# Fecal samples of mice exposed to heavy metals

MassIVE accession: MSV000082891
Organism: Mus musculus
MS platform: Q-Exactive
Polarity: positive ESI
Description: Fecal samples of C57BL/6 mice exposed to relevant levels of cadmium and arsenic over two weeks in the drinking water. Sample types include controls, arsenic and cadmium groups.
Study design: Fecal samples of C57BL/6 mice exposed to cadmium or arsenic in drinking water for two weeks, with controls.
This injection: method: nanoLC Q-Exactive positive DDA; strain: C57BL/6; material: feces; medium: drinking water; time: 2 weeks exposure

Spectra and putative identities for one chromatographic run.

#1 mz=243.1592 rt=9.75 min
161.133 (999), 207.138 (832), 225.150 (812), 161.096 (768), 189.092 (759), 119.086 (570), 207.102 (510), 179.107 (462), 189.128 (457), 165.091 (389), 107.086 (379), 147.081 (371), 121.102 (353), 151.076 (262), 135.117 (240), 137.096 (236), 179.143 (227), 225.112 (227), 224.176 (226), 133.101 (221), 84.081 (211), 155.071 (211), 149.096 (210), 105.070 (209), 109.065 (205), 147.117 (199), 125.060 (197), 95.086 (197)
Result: Ion C13H23O4+; neutral C13H22O4, RDBE 3; structure open.

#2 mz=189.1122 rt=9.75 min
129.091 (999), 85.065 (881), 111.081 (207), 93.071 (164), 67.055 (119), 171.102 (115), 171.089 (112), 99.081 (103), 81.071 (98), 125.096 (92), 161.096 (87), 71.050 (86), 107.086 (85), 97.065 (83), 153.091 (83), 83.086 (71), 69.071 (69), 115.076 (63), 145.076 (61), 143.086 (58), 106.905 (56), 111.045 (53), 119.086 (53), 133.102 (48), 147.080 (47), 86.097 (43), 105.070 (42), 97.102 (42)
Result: Ion formula C9H17O4+; adduct and structure open. Confidence 1.00.

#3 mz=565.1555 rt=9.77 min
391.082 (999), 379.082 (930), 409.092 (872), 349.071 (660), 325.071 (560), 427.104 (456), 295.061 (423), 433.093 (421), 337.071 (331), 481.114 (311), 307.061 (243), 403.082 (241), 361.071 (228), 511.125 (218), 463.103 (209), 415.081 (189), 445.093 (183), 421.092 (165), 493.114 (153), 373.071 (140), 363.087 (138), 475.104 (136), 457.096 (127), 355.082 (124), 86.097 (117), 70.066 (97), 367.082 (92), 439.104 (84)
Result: Unknown.

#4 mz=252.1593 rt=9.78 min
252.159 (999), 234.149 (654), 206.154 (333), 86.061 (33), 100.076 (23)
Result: C14H22NO3+; most likely C14H21NO3 as [M+H]+. No structure assigned. Confidence 0.92.
Structure candidates for C14H21NO3 [M+H]+, most likely first: CC(C)CC(NCCc1ccc(O)cc1)C(=O)O: 10% | 8-(5-hydroxy-6-methyl-2-pyridinyl)octanoic acid, Cc1nc(CCCCCCCC(=O)O)ccc1O: 6% | 2-[(2-hydroxy-2-phenylethyl)amino]-4-methylpentanoic acid, CC(C)CC(NCC(O)c1ccccc1)C(=O)O: 5% | other: 79%

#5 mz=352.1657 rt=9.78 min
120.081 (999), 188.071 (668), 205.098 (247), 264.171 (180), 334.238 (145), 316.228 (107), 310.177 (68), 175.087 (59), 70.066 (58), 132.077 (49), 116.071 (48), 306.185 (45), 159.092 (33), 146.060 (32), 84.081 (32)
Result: [M+H]+ of C20H21N3O3. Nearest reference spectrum H-phe-trp-oh, NC(Cc1ccccc1)C(=O)NC(Cc1c[nH]c2ccccc12)C(=O)O; the fit is partial, so an isomer is as likely. (Organic acids and derivatives / Carboxylic acids and derivatives)

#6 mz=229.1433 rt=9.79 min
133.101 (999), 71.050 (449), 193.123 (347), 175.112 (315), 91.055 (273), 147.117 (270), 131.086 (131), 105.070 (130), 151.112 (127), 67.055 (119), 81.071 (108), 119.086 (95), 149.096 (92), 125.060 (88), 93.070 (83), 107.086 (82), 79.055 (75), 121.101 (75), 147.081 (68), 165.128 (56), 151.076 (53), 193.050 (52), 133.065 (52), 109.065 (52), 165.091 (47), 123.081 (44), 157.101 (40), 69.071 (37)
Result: C12H21O4+; most likely C12H20O4 as [M+H]+. No structure assigned. Confidence 0.98.

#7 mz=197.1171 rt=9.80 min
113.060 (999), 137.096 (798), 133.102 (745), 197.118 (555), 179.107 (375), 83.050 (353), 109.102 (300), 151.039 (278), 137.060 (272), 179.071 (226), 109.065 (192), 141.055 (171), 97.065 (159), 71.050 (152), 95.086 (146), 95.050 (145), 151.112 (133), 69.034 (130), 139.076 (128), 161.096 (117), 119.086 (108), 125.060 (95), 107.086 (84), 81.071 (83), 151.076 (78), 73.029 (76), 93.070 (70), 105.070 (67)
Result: C11H17O3+; most likely C11H16O3 as [M+H]+. No structure assigned. Confidence 0.75.
Structure candidates for C11H16O3 [M+H]+, most likely first: Loliolide, CC1(C)CC(O)CC2(C)OC(=O)C=C12: 6% | 3-Oxo-2(R)-(2Z)2-penten-1(R)-yl-cyclopentaneacetic acid, CC=CCC1CC(=O)CC1CC(=O)O: 4% | other: 90%

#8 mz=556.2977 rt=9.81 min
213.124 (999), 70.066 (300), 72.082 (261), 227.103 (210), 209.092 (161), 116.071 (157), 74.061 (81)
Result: Ion formula C25H42N5O9+; adduct and structure open. Likely class: Polypeptides. Confidence 0.99.

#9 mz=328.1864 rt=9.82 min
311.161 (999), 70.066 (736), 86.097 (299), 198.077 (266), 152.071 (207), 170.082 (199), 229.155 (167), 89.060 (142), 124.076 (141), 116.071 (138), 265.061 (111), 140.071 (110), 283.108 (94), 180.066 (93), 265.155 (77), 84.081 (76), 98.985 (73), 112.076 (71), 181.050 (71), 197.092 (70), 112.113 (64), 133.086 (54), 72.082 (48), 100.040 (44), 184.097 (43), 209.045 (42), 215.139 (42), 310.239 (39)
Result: Ion formula C15H26N3O5+; adduct and structure open. Confidence 0.92.

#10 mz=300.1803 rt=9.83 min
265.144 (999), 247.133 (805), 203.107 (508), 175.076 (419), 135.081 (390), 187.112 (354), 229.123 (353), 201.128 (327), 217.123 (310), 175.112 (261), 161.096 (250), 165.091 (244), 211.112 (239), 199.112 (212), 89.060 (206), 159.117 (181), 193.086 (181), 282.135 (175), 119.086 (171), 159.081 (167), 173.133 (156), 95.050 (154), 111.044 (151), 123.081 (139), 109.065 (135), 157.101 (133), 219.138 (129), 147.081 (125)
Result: C15H26NO5+; most likely C15H22O5 as [M+NH4]+. No structure assigned. Confidence 0.99.

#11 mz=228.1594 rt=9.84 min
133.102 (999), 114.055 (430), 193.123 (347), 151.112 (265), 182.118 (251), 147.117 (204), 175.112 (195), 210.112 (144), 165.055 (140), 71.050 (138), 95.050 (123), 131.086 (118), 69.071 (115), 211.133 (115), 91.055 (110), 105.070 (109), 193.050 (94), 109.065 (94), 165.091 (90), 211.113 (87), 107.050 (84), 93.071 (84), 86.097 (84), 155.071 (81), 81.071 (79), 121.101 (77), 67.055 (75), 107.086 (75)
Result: Ion formula C12H22NO3+; adduct and structure open. Confidence 0.96.

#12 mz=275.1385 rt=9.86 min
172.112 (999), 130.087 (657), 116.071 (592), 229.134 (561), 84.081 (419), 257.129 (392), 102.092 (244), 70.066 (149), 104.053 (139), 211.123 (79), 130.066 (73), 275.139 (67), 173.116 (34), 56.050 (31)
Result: C15H19N2O3+; most likely C15H18N2O3 as [M+H]+. No structure assigned. Confidence 0.99.
Structure candidates for C15H18N2O3 [M+H]+, most likely first: CC(C)C(NCC(=O)c1c[nH]c2ccccc12)C(=O)O (in silico): 12% | other: 88%

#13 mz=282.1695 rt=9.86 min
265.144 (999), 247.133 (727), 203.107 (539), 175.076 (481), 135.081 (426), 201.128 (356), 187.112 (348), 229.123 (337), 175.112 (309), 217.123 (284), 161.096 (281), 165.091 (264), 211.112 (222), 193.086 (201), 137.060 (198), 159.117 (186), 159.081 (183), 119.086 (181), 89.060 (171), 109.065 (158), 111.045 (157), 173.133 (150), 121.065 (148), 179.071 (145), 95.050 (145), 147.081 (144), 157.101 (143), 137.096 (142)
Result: C15H24NO4+; most likely C15H20O4 as [M+NH4]+. No structure assigned. Likely class: Prenol lipids. Confidence 0.97.

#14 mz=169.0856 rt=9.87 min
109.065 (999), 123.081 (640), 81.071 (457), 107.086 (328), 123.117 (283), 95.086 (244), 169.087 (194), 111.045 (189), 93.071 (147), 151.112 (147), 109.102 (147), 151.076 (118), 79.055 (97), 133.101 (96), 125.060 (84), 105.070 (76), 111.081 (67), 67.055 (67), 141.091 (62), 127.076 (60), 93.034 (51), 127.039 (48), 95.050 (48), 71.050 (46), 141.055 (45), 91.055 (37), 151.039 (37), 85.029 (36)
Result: Ion formula C9H13O3+; adduct and structure open. May be an in-source fragment. Confidence 0.99.

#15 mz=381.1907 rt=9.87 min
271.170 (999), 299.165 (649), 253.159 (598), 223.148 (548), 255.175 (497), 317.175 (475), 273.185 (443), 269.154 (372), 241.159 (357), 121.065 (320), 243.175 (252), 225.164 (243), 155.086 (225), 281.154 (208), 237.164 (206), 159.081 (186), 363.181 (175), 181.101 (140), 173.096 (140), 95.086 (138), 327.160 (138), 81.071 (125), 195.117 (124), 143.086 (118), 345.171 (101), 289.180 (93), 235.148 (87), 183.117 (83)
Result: C20H29O7+; most likely C20H28O7 as [M+H]+. No structure assigned. Confidence 0.97.

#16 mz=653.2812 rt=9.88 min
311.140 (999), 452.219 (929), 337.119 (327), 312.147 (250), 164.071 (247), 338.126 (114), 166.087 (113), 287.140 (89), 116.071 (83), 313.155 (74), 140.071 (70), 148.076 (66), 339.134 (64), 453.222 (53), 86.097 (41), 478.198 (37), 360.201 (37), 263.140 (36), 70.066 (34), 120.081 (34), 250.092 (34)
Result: Unknown.

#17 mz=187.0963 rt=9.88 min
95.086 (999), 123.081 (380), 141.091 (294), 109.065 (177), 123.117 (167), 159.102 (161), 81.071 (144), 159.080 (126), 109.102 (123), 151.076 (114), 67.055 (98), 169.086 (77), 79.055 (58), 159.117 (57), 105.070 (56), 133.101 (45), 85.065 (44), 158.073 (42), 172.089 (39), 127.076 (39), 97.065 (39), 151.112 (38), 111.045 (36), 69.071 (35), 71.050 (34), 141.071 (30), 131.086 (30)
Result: C9H15O4+; most likely C9H14O4 as [M+H]+. No structure assigned. Confidence 0.83.

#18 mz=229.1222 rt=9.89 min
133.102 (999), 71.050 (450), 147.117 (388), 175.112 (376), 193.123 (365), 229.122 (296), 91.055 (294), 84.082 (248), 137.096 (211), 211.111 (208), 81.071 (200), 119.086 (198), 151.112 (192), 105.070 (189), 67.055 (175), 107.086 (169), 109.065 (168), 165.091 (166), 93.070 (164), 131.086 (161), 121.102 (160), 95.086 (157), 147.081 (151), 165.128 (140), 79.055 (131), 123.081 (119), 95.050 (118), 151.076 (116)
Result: Formula only (level 4): ion C15H17O2+; adduct uncertain. Possibly an in-source product of 13.

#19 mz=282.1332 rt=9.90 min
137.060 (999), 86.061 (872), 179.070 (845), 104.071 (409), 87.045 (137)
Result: C14H20NO5+; most likely C14H19NO5 as [M+H]+. No structure assigned. Confidence 0.99.
Structure candidates for C14H19NO5 [M+H]+, most likely first: COc1cc(CCC(=O)NCCCC(=O)O)ccc1O: 48% | other: 52%

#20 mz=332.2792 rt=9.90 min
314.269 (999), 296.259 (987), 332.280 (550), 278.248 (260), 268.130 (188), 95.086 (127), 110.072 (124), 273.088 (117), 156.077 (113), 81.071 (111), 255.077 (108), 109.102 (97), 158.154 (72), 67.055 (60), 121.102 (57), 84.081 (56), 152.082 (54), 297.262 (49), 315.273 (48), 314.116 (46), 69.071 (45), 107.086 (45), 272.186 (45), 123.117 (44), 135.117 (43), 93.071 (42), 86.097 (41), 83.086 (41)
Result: C18H38NO4+; most likely C18H37NO4 as [M+H]+. No structure assigned. Confidence 0.83.

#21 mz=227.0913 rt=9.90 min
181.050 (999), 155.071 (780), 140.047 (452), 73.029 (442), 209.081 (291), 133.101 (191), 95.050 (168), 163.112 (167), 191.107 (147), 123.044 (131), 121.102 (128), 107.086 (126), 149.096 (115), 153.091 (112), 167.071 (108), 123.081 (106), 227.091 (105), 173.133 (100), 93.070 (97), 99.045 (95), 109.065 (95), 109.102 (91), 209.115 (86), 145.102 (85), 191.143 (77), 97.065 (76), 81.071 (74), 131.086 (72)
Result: C11H15O5+; most likely C11H14O5 as [M+H]+. No structure assigned. Likely class: Organooxygen compounds. Confidence 0.96.
Structure candidates for C11H14O5 [M+H]+, most likely first: COc1cc(C(=O)CCO)cc(OC)c1O: 44% | COc1cc(C(=O)CCO)cc(CO)c1O: 3% | other: 53%

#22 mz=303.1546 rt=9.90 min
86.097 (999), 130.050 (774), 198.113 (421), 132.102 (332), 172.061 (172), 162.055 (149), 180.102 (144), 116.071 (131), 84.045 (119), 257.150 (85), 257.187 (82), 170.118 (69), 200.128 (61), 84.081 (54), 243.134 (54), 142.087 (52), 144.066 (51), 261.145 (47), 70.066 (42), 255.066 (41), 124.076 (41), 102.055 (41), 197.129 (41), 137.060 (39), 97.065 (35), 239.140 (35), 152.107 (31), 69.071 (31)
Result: C13H23N2O6+; most likely C13H22N2O6 as [M+H]+. No structure assigned. Likely class: Carboxylic acids and derivatives. Confidence 0.95.
Structure candidates for C13H22N2O6 [M+H]+, most likely first: CC(=O)NC(CCC(=O)NC(CC(C)C)C(=O)O)C(=O)O (in silico): 19% | other: 81%
